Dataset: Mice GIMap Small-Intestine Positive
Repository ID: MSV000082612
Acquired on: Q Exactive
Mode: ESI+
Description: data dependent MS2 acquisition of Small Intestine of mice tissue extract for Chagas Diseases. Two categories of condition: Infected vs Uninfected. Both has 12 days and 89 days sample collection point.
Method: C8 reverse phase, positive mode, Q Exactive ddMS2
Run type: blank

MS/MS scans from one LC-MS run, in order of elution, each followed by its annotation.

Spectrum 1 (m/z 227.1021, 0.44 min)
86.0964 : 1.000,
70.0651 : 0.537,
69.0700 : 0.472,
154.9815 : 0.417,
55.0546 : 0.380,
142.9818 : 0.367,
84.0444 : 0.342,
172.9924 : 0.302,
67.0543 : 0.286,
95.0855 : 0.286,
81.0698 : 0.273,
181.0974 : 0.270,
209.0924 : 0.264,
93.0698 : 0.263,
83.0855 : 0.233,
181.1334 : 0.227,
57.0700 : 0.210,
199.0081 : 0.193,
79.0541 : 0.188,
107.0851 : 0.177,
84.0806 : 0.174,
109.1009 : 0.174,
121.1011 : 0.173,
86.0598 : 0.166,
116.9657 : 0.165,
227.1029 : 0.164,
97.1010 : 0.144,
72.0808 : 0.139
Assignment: Tentative composition C10H15N2O4+. Estimated probability 0.69.
Annotated peaks: 227.1029: C10H15N2O4+ (precursor); 209.0924: C10H13N2O3+ loss of H2O; 181.0974: C9H13N2O2+ loss of CH2O2; 121.1011: C9H13+; 109.1009: C8H13+; 107.0851: C8H11+; 97.1010: C7H13+; 95.0855: C7H11+; 93.0698: C7H9+; 86.0964: C5H12N+; 86.0598: C4H8NO+; 84.0806: C5H10N+; 84.0444: C4H6NO+; 83.0855: C6H11+; 81.0698: C6H9+; 79.0541: C6H7+; 72.0808: C4H10N+; 70.0651: C4H8N+; 69.0700: C5H9+; 67.0543: C5H7+; 57.0700: C4H9+; 55.0546: C4H7+

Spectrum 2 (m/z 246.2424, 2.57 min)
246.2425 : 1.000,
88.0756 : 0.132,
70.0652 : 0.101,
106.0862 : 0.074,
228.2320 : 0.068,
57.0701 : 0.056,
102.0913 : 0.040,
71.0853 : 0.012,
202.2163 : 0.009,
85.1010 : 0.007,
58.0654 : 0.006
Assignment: The ion is C14H32NO2+. Estimated probability 1.00.
Annotated peaks: 246.2425: C14H32NO2+ (precursor); 228.2320: C14H30NO+ loss of H2O; 202.2163: C12H28NO+ loss of C2H4O; 85.1010: C6H13+; 71.0853: C5H11+; 57.0701: C4H9+

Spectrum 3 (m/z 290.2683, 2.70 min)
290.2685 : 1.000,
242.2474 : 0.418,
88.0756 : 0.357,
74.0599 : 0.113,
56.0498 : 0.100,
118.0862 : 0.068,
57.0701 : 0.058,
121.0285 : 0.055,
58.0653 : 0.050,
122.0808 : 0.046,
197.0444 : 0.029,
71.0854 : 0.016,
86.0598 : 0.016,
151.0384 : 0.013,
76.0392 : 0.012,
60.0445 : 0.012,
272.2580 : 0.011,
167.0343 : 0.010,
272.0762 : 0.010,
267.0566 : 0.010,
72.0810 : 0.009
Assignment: The ion is C16H36NO3+. Class: Organonitrogen compounds. Estimated probability 0.99.
Annotated peaks: 290.2685: C16H36NO3+ (precursor); 242.2474: C15H32NO+ loss of CH4O2; 122.0808: C4H12NO3+; 118.0862: C5H12NO2+; 88.0756: C4H10NO+; 74.0599: C3H8NO+; 58.0653: C3H8N+; 57.0701: C4H9+; 56.0498: C3H6N+

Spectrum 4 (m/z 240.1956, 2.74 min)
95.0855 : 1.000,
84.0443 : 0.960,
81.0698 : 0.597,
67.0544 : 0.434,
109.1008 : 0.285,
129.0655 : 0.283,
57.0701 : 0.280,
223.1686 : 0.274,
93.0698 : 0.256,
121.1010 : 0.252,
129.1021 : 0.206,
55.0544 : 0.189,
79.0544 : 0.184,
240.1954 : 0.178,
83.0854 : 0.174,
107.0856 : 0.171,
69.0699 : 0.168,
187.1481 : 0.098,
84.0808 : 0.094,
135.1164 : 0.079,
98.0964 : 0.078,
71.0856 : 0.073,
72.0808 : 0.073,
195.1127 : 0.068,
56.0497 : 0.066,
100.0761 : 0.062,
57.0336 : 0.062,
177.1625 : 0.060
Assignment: The ion is C14H26NO2+. Estimated probability 0.99.
Annotated peaks: 240.1954: C14H26NO2+ (precursor); 223.1686: C14H23O2+ loss of NH3; 187.1481: C14H19+ loss of 2 H2O + NH3; 135.1164: C10H15+; 121.1010: C9H13+; 109.1008: C8H13+; 107.0856: C8H11+; 95.0855: C7H11+; 93.0698: C7H9+; 83.0854: C6H11+; 81.0698: C6H9+; 79.0544: C6H7+; 71.0856: C5H11+; 69.0699: C5H9+; 67.0544: C5H7+; 57.0701: C4H9+; 57.0336: C3H5O+; 55.0544: C4H7+

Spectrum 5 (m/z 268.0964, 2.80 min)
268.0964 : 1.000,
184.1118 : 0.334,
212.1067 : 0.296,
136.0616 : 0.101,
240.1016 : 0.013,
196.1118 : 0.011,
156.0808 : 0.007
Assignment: The ion is C16H14NO3+. Class: Coumarins and derivatives. May be an in-source fragment. Estimated probability 0.97.
Annotated peaks: 268.0964: C16H14NO3+ (precursor); 212.1067: C14H14NO+ loss of C2O2; 184.1118: C13H14N+ loss of C3O3

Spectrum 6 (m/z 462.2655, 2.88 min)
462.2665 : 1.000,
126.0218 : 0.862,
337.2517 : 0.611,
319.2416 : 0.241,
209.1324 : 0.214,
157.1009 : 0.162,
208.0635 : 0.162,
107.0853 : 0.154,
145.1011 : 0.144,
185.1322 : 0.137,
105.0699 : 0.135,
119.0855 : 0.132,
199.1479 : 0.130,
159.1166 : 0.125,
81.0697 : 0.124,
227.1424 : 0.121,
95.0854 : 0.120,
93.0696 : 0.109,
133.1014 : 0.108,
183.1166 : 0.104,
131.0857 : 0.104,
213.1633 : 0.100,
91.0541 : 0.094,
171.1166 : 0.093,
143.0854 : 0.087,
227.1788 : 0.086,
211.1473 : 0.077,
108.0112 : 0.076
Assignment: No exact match. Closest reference: (((7a,12b)-7,12-dihydroxy-24-oxocholan-24-yl)amino)ethanesulfonic acid, CC(CCC(=O)NCCS(=O)(=O)O)C1CCC2C3C(O)CC4CCCCC4(C)C3CC(O)C12C ([M+H-2H2O]+ 464.2829), shifted by -2.0157 (-H2). That gives C26H40NO4S+. The scaffold is a hypothesis.
Annotated peaks: 462.2665: C26H40NO4S+ (precursor); 337.2517: C24H33O+; 319.2416: C24H31+; 227.1788: C17H23+; 227.1424: C16H19O+; 213.1633: C16H21+; 211.1473: C16H19+; 209.1324: C16H17+; 208.0635: C7H14NO4S+; 199.1479: C15H19+; 185.1322: C14H17+; 183.1166: C14H15+; 171.1166: C13H15+; 159.1166: C12H15+; 157.1009: C12H13+; 145.1011: C11H13+; 143.0854: C11H11+; 133.1014: C10H13+; 131.0857: C10H11+; 126.0218: C2H8NO3S+; 119.0855: C9H11+; 108.0112: C2H6NO2S+; 107.0853: C8H11+; 105.0699: C8H9+; 95.0854: C7H11+; 93.0696: C7H9+; 91.0541: C7H7+; 81.0697: C6H9+

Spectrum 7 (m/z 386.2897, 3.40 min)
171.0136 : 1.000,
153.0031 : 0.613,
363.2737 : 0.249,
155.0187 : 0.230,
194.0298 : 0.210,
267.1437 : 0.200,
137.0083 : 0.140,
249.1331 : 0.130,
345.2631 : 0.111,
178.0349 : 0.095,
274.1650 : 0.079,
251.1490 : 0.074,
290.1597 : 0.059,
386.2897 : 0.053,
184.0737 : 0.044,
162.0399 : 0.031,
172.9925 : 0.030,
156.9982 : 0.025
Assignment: No confident match or formula.

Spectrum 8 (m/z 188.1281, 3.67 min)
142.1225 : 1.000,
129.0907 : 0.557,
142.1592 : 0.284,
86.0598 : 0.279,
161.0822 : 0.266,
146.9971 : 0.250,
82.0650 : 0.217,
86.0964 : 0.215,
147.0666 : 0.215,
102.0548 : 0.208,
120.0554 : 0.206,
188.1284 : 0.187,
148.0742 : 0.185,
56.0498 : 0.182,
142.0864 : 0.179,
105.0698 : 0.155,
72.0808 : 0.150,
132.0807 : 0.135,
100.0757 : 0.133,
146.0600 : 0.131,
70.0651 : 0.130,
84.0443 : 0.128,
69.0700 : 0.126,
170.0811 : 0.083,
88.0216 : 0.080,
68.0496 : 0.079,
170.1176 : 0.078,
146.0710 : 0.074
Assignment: Ion C9H18NO3+, likely [M+H]+ of C9H17NO3; structure open. Class: Carboxylic acids and derivatives. Estimated probability 0.87.
Annotated peaks: 188.1284: C9H18NO3+ (precursor); 170.1176: C9H16NO2+ loss of H2O; 142.1225: C8H16NO+ loss of CH2O2; 142.0864: C7H12NO2+ loss of C2H6O; 129.0907: C7H13O2+ loss of C2H5NO; 105.0698: C8H9+ loss of CH9NO3; 102.0548: C4H8NO2+ loss of C5H10O; 100.0757: C5H10NO+ loss of C4H8O2; 86.0964: C5H12N+; 86.0598: C4H8NO+; 84.0443: C4H6NO+; 82.0650: C5H8N+; 72.0808: C4H10N+; 70.0651: C4H8N+; 69.0700: C5H9+; 68.0496: C4H6N+; 56.0498: C3H6N+

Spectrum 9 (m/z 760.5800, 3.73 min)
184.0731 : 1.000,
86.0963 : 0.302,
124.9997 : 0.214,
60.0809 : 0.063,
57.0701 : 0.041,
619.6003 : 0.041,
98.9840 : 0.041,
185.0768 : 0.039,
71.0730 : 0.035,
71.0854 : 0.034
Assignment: Ion C42H83NO8P+, likely [M+H]+ of C42H82NO8P; structure open. Estimated probability 0.96.
Annotated peaks: 619.6003: C41H79O3+; 184.0731: C5H15NO4P+; 124.9997: C2H6O4P+; 98.9840: H4O4P+; 86.0963: C5H12N+; 60.0809: C3H10N+; 57.0701: C4H9+

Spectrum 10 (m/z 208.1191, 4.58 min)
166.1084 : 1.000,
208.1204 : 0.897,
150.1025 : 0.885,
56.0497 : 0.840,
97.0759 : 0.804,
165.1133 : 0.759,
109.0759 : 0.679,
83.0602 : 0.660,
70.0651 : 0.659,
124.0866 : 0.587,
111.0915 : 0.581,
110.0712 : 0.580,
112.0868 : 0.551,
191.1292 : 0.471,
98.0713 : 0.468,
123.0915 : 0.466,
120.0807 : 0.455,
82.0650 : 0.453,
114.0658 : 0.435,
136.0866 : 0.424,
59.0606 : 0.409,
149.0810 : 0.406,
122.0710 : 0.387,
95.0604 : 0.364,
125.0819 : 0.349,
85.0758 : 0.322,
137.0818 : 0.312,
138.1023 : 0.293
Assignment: The ion is C9H14N5O+. Another ion of the same compound would help confirm this. Estimated probability 0.90.
Annotated peaks: 208.1204: C9H14N5O+ (precursor); 166.1084: C7H12N5+ loss of C2H2O; 165.1133: C8H13N4+ loss of HNCO; 150.1025: C8H12N3+ loss of CH2N2O; 149.0810: C7H9N4+ loss of C2H5NO; 138.1023: C7H12N3+ loss of C2H2N2O; 137.0818: C6H9N4+ loss of C3H5NO; 136.0866: C7H10N3+ loss of C2H4N2O; 125.0819: C5H9N4+ loss of C4H5NO; 124.0866: C6H10N3+ loss of C3H4N2O; 123.0915: C7H11N2+ loss of C2H3N3O; 122.0710: C6H8N3+ loss of C3H6N2O; 114.0658: C4H8N3O+ loss of C5H6N2; 112.0868: C5H10N3+ loss of C4H4N2O; 111.0915: C6H11N2+ loss of C3H3N3O; 110.0712: C5H8N3+ loss of C4H6N2O; 109.0759: C6H9N2+ loss of C3H5N3O; 98.0713: C4H8N3+; 97.0759: C5H9N2+; 95.0604: C5H7N2+; 85.0758: C4H9N2+; 83.0602: C4H7N2+; 82.0650: C5H8N+; 70.0651: C4H8N+; 59.0606: C2H7N2+; 56.0497: C3H6N+

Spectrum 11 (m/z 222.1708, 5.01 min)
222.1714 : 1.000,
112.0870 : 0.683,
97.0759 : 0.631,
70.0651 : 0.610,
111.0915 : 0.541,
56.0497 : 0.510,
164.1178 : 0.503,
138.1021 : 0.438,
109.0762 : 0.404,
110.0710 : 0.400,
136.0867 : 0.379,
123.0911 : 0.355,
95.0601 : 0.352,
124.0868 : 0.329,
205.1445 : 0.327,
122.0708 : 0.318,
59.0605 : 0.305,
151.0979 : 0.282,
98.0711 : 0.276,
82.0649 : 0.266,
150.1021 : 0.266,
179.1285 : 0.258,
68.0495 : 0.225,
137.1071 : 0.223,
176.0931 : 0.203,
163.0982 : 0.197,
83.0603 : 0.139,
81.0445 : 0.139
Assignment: Ion C11H20N5+, likely [M+H]+ of C11H19N5; structure open. Estimated probability 0.82.
Annotated peaks: 222.1714: C11H20N5+ (precursor); 205.1445: C11H17N4+ loss of NH3; 179.1285: C9H15N4+ loss of C2H5N; 164.1178: C9H14N3+ loss of C2H6N2; 163.0982: C8H11N4+ loss of C3H9N; 151.0979: C7H11N4+ loss of C4H9N; 150.1021: C8H12N3+ loss of C3H8N2; 138.1021: C7H12N3+ loss of C4H8N2; 137.1071: C8H13N2+ loss of C3H7N3; 136.0867: C7H10N3+ loss of C4H10N2; 124.0868: C6H10N3+ loss of C5H10N2; 123.0911: C7H11N2+ loss of C4H9N3; 122.0708: C6H8N3+; 112.0870: C5H10N3+; 111.0915: C6H11N2+; 110.0710: C5H8N3+; 109.0762: C6H9N2+; 98.0711: C4H8N3+; 97.0759: C5H9N2+; 95.0601: C5H7N2+; 83.0603: C4H7N2+; 82.0649: C5H8N+; 81.0445: C4H5N2+; 70.0651: C4H8N+; 68.0495: C4H6N+; 59.0605: C2H7N2+; 56.0497: C3H6N+

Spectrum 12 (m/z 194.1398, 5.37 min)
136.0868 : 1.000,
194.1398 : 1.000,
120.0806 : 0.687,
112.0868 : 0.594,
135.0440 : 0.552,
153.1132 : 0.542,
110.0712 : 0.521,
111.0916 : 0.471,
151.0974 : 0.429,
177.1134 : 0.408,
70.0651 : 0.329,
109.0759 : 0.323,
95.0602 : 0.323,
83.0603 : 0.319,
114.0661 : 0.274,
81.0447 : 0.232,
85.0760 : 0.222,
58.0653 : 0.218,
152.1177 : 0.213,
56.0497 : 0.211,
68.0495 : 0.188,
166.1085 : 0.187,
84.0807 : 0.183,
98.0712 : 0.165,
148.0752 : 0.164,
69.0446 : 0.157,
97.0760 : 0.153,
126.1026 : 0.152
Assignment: Tentative composition C9H16N5+. Estimated probability 0.83.
Annotated peaks: 194.1398: C9H16N5+ (precursor); 166.1085: C7H12N5+ loss of C2H4; 153.1132: C7H13N4+ loss of C2H3N; 152.1177: C8H14N3+ loss of CH2N2; 151.0974: C7H11N4+ loss of C2H5N; 148.0752: C7H8N4+•; 136.0868: C7H10N3+ loss of C2H6N2; 126.1026: C6H12N3+ loss of C3H4N2; 112.0868: C5H10N3+ loss of C4H6N2; 111.0916: C6H11N2+ loss of C3H5N3; 110.0712: C5H8N3+ loss of C4H8N2; 109.0759: C6H9N2+ loss of C3H7N3; 98.0712: C4H8N3+ loss of C5H8N2; 97.0760: C5H9N2+ loss of C4H7N3; 95.0602: C5H7N2+ loss of C4H9N3; 85.0760: C4H9N2+; 84.0807: C5H10N+; 83.0603: C4H7N2+; 81.0447: C4H5N2+; 70.0651: C4H8N+; 69.0446: C3H5N2+; 68.0495: C4H6N+; 58.0653: C3H8N+; 56.0497: C3H6N+
